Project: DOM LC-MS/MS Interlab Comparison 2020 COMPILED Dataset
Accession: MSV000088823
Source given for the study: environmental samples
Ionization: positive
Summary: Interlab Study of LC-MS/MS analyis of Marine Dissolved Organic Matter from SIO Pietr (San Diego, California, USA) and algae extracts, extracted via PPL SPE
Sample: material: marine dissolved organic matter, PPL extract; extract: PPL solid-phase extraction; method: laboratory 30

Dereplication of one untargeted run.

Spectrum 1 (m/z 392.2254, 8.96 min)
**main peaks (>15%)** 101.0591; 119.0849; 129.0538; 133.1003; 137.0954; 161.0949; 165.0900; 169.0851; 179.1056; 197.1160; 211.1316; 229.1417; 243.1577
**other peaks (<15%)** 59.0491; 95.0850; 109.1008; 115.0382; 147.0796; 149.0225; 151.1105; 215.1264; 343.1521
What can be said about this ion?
C18H34NO8+; most likely C18H30O8 as [M+NH4]+. No structure assigned. Estimated probability 0.99.
Peak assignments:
  59.0491 = C3H7O+
  95.0850 = C7H11+
  101.0591 = C5H9O2+
  109.1008 = C8H13+
  115.0382 = C5H7O3+
  119.0849 = C9H11+
  129.0538 = C6H9O3+
  133.1003 = C10H13+
  137.0954 = C9H13O+
  147.0796 = C10H11O+
  149.0225 = C8H5O3+
  151.1105 = C10H15O+
  161.0949 = C11H13O+
  165.0900 = C10H13O2+
  169.0851 = C9H13O3+
  179.1056 = C11H15O2+
  197.1160 = C11H17O3+
  211.1316 = C12H19O3+
  215.1264 = C11H19O4+
  229.1417 = C12H21O4+
  243.1577 = C13H23O4+

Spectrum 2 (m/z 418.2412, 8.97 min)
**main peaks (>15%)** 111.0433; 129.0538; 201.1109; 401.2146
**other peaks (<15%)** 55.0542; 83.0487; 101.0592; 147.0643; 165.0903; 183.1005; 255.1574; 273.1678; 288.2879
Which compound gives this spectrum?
The ion is C20H36NO8+. Class: Carboxylic acids and derivatives. Estimated probability 1.00.
Peak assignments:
  55.0542 = C4H7+
  101.0592 = C5H9O2+
  111.0433 = C6H7O2+
  129.0538 = C6H9O3+
  183.1005 = C10H15O3+
  201.1109 = C10H17O4+
  255.1574 = C14H23O4+
  273.1678 = C14H25O5+
  401.2146 = C20H33O8+ (loss of NH3)

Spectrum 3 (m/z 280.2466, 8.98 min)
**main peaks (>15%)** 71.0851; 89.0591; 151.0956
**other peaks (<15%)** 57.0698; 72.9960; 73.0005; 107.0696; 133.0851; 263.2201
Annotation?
C14H34NO4+; most likely C14H30O4 as [M+NH4]+. No structure assigned. Class: Organooxygen compounds. Estimated probability 0.98.
Peak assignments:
  57.0698 = C4H9+
  71.0851 = C5H11+
  107.0696 = C4H11O3+
  151.0956 = C6H15O4+
  263.2201 = C14H31O4+ (loss of NH3)
Candidates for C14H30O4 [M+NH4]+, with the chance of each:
  2-[2-(2-octoxyethoxy)ethoxy]ethanol, CCCCCCCCOCCOCCOCCO 43%
  other 57%

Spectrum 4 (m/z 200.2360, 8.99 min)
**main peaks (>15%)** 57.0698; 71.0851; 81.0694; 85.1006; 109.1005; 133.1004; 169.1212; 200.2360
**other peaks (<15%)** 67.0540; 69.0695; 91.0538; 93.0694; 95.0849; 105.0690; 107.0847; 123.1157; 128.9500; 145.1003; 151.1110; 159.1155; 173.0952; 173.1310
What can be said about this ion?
The ion is C13H30N+. Estimated probability 0.99.
Peak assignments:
  57.0698 = C4H9+
  69.0695 = C5H9+
  71.0851 = C5H11+
  85.1006 = C6H13+
  200.2360 = precursor

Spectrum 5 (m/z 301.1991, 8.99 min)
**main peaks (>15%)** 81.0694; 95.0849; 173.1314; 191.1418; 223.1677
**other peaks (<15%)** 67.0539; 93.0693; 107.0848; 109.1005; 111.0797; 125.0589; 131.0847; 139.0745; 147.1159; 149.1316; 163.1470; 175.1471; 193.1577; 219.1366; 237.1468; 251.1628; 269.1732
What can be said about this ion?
The ion is C16H29O5+. Estimated probability 1.00.
Peak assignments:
  67.0539 = C5H7+
  81.0694 = C6H9+
  93.0693 = C7H9+
  95.0849 = C7H11+
  107.0848 = C8H11+
  109.1005 = C8H13+
  111.0797 = C7H11O+
  125.0589 = C7H9O2+
  131.0847 = C10H11+
  139.0745 = C8H11O2+
  147.1159 = C11H15+
  149.1316 = C11H17+
  163.1470 = C12H19+
  173.1314 = C13H17+
  175.1471 = C13H19+
  191.1418 = C13H19O+
  193.1577 = C13H21O+
  219.1366 = C14H19O2+ (loss of C2H10O3)
  223.1677 = C14H23O2+ (loss of C2H6O3)
  237.1468 = C14H21O3+ (loss of C2H8O2)
  251.1628 = C15H23O3+ (loss of CH6O2)
  269.1732 = C15H25O4+ (loss of CH4O)

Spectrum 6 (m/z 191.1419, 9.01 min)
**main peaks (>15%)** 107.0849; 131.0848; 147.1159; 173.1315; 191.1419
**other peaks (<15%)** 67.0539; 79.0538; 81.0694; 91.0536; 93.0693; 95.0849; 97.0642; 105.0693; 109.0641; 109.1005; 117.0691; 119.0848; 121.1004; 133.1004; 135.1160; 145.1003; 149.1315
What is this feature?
The ion is C13H19O+. Estimated probability 1.00.
Peak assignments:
  67.0539 = C5H7+
  79.0538 = C6H7+
  81.0694 = C6H9+
  91.0536 = C7H7+
  93.0693 = C7H9+ (loss of C6H10O)
  95.0849 = C7H11+ (loss of C6H8O)
  97.0642 = C6H9O+ (loss of C7H10)
  105.0693 = C8H9+ (loss of C5H10O)
  107.0849 = C8H11+ (loss of C5H8O)
  109.0641 = C7H9O+ (loss of C6H10)
  109.1005 = C8H13+ (loss of C5H6O)
  117.0691 = C9H9+ (loss of C4H10O)
  119.0848 = C9H11+ (loss of C4H8O)
  121.1004 = C9H13+ (loss of C4H6O)
  131.0848 = C10H11+ (loss of C3H8O)
  133.1004 = C10H13+ (loss of C3H6O)
  135.1160 = C10H15+ (loss of C3H4O)
  145.1003 = C11H13+ (loss of C2H6O)
  147.1159 = C11H15+ (loss of C2H4O)
  149.1315 = C11H17+ (loss of C2H2O)
  173.1315 = C13H17+ (loss of H2O)
  191.1419 = precursor

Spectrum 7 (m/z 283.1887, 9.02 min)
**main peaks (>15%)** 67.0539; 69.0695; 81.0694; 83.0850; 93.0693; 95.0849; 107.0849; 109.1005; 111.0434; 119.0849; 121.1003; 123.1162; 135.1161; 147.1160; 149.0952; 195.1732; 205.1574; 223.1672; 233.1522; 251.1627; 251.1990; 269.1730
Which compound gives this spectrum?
C16H27O4+; most likely C16H26O4 as [M+H]+. No structure assigned. Estimated probability 0.85.
Peak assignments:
  67.0539 = C5H7+
  69.0695 = C5H9+
  81.0694 = C6H9+
  83.0850 = C6H11+
  93.0693 = C7H9+
  95.0849 = C7H11+
  107.0849 = C8H11+
  109.1005 = C8H13+
  111.0434 = C6H7O2+
  119.0849 = C9H11+
  121.1003 = C9H13+
  123.1162 = C9H15+
  135.1161 = C10H15+
  147.1160 = C11H15+
  149.0952 = C10H13O+
  195.1732 = C13H23O+ (loss of C3H4O3)
  205.1574 = C14H21O+ (loss of C2H6O3)
  223.1672 = C14H23O2+ (loss of C2H4O2)
  233.1522 = C15H21O2+ (loss of CH6O2)
  251.1627 = C15H23O3+ (loss of CH4O)
  269.1730 = C15H25O4+ (loss of CH2)

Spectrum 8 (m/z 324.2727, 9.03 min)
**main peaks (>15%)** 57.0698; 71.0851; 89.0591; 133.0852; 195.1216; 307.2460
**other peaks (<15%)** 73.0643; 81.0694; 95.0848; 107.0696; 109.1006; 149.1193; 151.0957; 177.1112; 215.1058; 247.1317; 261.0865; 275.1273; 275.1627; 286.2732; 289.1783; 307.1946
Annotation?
C16H38NO5+; most likely C16H34O5 as [M+NH4]+. No structure assigned. Class: Organooxygen compounds. Estimated probability 0.98.
Peak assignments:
  57.0698 = C4H9+
  71.0851 = C5H11+
  89.0591 = C4H9O2+
  107.0696 = C4H11O3+
  109.1006 = C8H13+
  133.0852 = C6H13O3+
  151.0957 = C6H15O4+
  177.1112 = C8H17O4+
  195.1216 = C8H19O5+
  307.2460 = C16H35O5+ (loss of NH3)
Candidates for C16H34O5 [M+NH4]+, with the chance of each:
  CCCCCCCCOCCOCCOCCOCCO 10%
  other 90%
